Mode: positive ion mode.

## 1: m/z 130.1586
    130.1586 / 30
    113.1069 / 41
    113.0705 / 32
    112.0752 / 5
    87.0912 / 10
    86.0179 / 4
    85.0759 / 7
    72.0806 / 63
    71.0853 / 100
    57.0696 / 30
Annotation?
The ion is C8H20N+. Class: Organonitrogen compounds.
Peaks:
130.1586: C8H20N+ precursor
72.0806: C4H10N+ loss of C4H10
71.0853: C5H11+ loss of C3H9N
57.0696: C4H9+ loss of C4H11N

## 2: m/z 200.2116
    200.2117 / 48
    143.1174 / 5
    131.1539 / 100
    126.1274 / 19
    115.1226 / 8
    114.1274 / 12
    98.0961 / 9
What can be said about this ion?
The ion is C11H26N3+.
Possible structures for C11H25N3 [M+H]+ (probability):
NCCCNCCCNC1CCCC1 (in silico), p=0.11
not listed, p=0.89
Peaks:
200.2117: C11H26N3+ precursor
131.1539: C7H19N2+ loss of C4H7N
126.1274: C8H16N+ loss of C3H10N2
115.1226: C6H15N2+ loss of C5H11N
114.1274: C7H16N+ loss of C4H10N2
98.0961: C6H12N+

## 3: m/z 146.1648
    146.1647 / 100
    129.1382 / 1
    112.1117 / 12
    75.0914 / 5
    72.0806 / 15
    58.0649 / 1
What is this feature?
spermidine, NCCCCNCCCN; C7H19N3, [M+H]+. No standard was run. Class: Organonitrogen compounds.
Possible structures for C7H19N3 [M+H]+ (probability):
spermidine, NCCCCNCCCN, p=0.92
not listed, p=0.08
Peaks:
146.1647: C7H20N3+ precursor
129.1382: C7H17N2+ loss of NH3
75.0914: C3H11N2+ loss of C4H9N
72.0806: C4H10N+ loss of C3H10N2
58.0649: C3H8N+ loss of C4H12N2

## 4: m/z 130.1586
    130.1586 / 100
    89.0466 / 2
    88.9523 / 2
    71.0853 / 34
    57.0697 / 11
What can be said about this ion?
The ion is C8H20N+.
Peaks:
130.1586: C8H20N+ precursor
71.0853: C5H11+ loss of C3H9N
57.0697: C4H9+ loss of C4H11N

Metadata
Instrument: LTQ Orbitrap Discovery (Thermo Scientific)
Study design: Reference compound standards were analysed by LC-MS or flow injection in positive ion mode to build a library for annotating the human adult urinary metabolome.
Run type: standard
Material: standard: spermidine
Data set: MetaboLights MTBLS20 - GNPS Annotation of the human adult urinary metabolome and metabolite identification using ultra high performance liquid chromatography coupled to a LTQ-Orbitrap mass spectrometer
